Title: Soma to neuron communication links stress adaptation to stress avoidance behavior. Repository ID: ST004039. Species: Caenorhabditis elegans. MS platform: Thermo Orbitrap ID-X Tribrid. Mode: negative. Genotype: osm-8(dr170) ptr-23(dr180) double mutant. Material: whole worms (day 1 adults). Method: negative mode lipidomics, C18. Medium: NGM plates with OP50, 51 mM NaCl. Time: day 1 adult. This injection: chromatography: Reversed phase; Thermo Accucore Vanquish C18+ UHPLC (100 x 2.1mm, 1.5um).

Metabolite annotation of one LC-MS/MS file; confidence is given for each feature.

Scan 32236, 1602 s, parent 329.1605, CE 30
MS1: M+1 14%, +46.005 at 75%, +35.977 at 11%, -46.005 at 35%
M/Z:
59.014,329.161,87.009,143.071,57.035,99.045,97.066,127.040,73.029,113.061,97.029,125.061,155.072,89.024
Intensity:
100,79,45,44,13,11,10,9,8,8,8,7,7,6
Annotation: The ion is C16H25O7-.
Peak formulas, by exact mass: m/z 57.035 C3H5O-; m/z 59.014 C2H3O2-; m/z 73.029 C3H5O2-; m/z 87.009 C3H3O3-; m/z 89.024 C3H5O3-; m/z 97.029 C5H5O2-; m/z 97.066 C6H9O-; m/z 99.045 C5H7O2-; m/z 113.061 C6H9O2-; m/z 125.061 C7H9O2-; m/z 127.040 C6H7O3-; m/z 143.071 C7H11O3-; m/z 155.072 C8H11O3-; m/z 329.161 C16H25O7- (precursor)

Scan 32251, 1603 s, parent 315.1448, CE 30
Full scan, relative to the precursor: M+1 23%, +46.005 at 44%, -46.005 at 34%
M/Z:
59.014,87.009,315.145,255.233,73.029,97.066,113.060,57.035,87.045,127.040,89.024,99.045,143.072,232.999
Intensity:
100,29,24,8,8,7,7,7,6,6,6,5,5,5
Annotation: Ion formula probably C15H23O7-.
Peak formulas, by exact mass: m/z 57.035 C3H5O-; m/z 59.014 C2H3O2-; m/z 73.029 C3H5O2-; m/z 87.009 C3H3O3-; m/z 87.045 C4H7O2-; m/z 89.024 C3H5O3-; m/z 97.066 C6H9O-; m/z 99.045 C5H7O2-; m/z 113.060 C6H9O2-; m/z 127.040 C6H7O3-; m/z 143.072 C7H11O3-; m/z 315.145 C15H23O7- (precursor)

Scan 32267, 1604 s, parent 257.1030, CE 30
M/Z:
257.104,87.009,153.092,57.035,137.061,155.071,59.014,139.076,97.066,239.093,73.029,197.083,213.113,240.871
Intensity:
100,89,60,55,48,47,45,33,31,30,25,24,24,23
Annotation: The ion is C12H17O6-.
Peak formulas, by exact mass: m/z 57.035 C3H5O-; m/z 59.014 C2H3O2-; m/z 73.029 C3H5O2-; m/z 87.009 C3H3O3-; m/z 97.066 C6H9O-; m/z 137.061 C8H9O2-; m/z 139.076 C8H11O2-; m/z 153.092 C9H13O2-; m/z 155.071 C8H11O3-; m/z 197.083 C10H13O4-; m/z 213.113 C11H17O4-; m/z 239.093 C12H15O5-; m/z 257.104 C12H17O6- (precursor)

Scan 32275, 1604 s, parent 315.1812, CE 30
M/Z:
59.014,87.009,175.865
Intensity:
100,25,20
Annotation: The ion is C16H27O6-.
Peak formulas, by exact mass: m/z 59.014 C2H3O2-; m/z 87.009 C3H3O3-

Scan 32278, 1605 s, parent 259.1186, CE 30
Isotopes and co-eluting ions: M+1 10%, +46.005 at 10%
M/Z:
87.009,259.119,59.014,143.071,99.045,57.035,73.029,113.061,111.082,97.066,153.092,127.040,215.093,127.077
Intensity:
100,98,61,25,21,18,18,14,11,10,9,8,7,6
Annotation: The ion is C12H19O6-.
Peak formulas, by exact mass: m/z 57.035 C3H5O-; m/z 59.014 C2H3O2-; m/z 73.029 C3H5O2-; m/z 87.009 C3H3O3-; m/z 97.066 C6H9O-; m/z 99.045 C5H7O2-; m/z 111.082 C7H11O-; m/z 113.061 C6H9O2-; m/z 127.040 C6H7O3-; m/z 127.077 C7H11O2-; m/z 143.071 C7H11O3-; m/z 153.092 C9H13O2-; m/z 215.093 C10H15O5-; m/z 259.119 C12H19O6- (precursor)

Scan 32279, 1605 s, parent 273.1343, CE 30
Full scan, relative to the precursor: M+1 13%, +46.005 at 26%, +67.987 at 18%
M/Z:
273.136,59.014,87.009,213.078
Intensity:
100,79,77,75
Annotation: The ion is C13H21O6-.
Peak formulas, by exact mass: m/z 59.014 C2H3O2-; m/z 87.009 C3H3O3-; m/z 213.078 C10H13O5-; m/z 273.136 C13H21O6- (precursor)

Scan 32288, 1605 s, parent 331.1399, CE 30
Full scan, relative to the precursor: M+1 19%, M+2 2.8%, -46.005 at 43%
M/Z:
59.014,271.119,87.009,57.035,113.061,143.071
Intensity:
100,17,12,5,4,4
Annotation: The ion is C15H23O8-.
Peak formulas, by exact mass: m/z 57.035 C3H5O-; m/z 59.014 C2H3O2-; m/z 87.009 C3H3O3-; m/z 113.061 C6H9O2-; m/z 143.071 C7H11O3-; m/z 271.119 C13H19O6-

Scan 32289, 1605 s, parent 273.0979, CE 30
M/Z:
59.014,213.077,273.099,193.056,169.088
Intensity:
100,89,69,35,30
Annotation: The ion is C12H17O7-.
Peak formulas, by exact mass: m/z 59.014 C2H3O2-; m/z 169.088 C9H13O3-; m/z 213.077 C10H13O5-; m/z 273.099 C12H17O7- (precursor)

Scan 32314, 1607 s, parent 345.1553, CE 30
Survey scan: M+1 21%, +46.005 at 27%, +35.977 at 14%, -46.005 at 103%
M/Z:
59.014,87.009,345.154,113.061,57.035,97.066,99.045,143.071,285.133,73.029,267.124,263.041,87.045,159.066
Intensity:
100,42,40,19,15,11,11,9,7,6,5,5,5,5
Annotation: The ion is C16H25O8-.
Peak formulas, by exact mass: m/z 57.035 C3H5O-; m/z 59.014 C2H3O2-; m/z 73.029 C3H5O2-; m/z 87.009 C3H3O3-; m/z 87.045 C4H7O2-; m/z 97.066 C6H9O-; m/z 99.045 C5H7O2-; m/z 113.061 C6H9O2-; m/z 143.071 C7H11O3-; m/z 159.066 C7H11O4-; m/z 267.124 C14H19O5-; m/z 345.154 C16H25O8- (precursor)

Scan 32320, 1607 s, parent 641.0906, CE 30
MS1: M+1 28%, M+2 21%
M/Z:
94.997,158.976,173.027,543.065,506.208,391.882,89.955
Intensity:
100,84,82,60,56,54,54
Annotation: Unassigned.

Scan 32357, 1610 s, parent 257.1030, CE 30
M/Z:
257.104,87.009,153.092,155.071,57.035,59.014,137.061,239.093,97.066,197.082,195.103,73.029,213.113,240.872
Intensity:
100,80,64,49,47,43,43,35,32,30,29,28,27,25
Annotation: The ion is C12H17O6-.
Peak formulas, by exact mass: m/z 57.035 C3H5O-; m/z 59.014 C2H3O2-; m/z 73.029 C3H5O2-; m/z 87.009 C3H3O3-; m/z 97.066 C6H9O-; m/z 137.061 C8H9O2-; m/z 153.092 C9H13O2-; m/z 155.071 C8H11O3-; m/z 195.103 C11H15O3-; m/z 197.082 C10H13O4-; m/z 213.113 C11H17O4-; m/z 239.093 C12H15O5-; m/z 257.104 C12H17O6- (precursor)

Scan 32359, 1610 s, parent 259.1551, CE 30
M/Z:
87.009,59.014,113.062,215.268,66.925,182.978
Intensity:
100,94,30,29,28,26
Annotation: The ion is C13H23O5-.
Peak formulas, by exact mass: m/z 59.014 C2H3O2-; m/z 87.009 C3H3O3-; m/z 113.062 C6H9O2-

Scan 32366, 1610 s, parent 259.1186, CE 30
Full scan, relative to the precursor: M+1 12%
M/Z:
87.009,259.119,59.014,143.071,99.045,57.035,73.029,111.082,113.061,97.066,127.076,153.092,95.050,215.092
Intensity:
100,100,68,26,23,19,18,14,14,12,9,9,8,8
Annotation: The ion is C12H19O6-.
Peak formulas, by exact mass: m/z 57.035 C3H5O-; m/z 59.014 C2H3O2-; m/z 73.029 C3H5O2-; m/z 87.009 C3H3O3-; m/z 95.050 C6H7O-; m/z 97.066 C6H9O-; m/z 99.045 C5H7O2-; m/z 111.082 C7H11O-; m/z 113.061 C6H9O2-; m/z 127.076 C7H11O2-; m/z 143.071 C7H11O3-; m/z 153.092 C9H13O2-; m/z 215.092 C10H15O5-; m/z 259.119 C12H19O6- (precursor)

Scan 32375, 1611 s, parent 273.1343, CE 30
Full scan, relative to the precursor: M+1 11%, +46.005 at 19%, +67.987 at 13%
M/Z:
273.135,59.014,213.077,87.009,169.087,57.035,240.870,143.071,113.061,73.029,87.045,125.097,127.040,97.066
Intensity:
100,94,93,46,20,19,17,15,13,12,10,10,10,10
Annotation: The ion is C13H21O6-.
Peak formulas, by exact mass: m/z 57.035 C3H5O-; m/z 59.014 C2H3O2-; m/z 73.029 C3H5O2-; m/z 87.009 C3H3O3-; m/z 87.045 C4H7O2-; m/z 97.066 C6H9O-; m/z 113.061 C6H9O2-; m/z 125.097 C8H13O-; m/z 127.040 C6H7O3-; m/z 143.071 C7H11O3-; m/z 169.087 C9H13O3-; m/z 213.077 C10H13O5-; m/z 273.135 C13H21O6- (precursor)

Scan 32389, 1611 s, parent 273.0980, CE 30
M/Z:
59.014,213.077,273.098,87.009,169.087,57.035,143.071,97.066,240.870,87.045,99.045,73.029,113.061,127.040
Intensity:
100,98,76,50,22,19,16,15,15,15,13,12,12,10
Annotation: The ion is C12H17O7-.
Peak formulas, by exact mass: m/z 57.035 C3H5O-; m/z 59.014 C2H3O2-; m/z 73.029 C3H5O2-; m/z 87.009 C3H3O3-; m/z 87.045 C4H7O2-; m/z 97.066 C6H9O-; m/z 99.045 C5H7O2-; m/z 113.061 C6H9O2-; m/z 127.040 C6H7O3-; m/z 143.071 C7H11O3-; m/z 169.087 C9H13O3-; m/z 213.077 C10H13O5-; m/z 273.098 C12H17O7- (precursor)

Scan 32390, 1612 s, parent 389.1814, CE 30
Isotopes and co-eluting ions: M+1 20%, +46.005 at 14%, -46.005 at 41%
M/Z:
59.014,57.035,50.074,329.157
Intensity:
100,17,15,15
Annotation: The ion is C18H29O9-.
Peak formulas, by exact mass: m/z 57.035 C3H5O-; m/z 59.014 C2H3O2-

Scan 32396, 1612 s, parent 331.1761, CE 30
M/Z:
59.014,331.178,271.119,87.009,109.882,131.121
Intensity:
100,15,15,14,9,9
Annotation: The ion is C16H27O7-.
Peak formulas, by exact mass: m/z 59.014 C2H3O2-; m/z 87.009 C3H3O3-; m/z 271.119 C13H19O6-; m/z 331.178 C16H27O7- (precursor)

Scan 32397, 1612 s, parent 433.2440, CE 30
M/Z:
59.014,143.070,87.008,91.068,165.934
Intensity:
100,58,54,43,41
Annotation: The ion is C21H37O9-. This ion alone may not settle the call.
Peak formulas, by exact mass: m/z 59.014 C2H3O2-; m/z 87.008 C3H3O3-

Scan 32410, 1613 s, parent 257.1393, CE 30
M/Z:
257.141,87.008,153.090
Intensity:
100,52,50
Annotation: The ion is C13H21O5-.
Peak formulas, by exact mass: m/z 87.008 C3H3O3-; m/z 257.141 C13H21O5- (precursor)

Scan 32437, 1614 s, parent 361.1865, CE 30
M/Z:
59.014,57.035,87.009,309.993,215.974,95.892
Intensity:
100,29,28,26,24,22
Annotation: The ion is C17H29O8-.
Peak formulas, by exact mass: m/z 57.035 C3H5O-; m/z 59.014 C2H3O2-; m/z 87.009 C3H3O3-
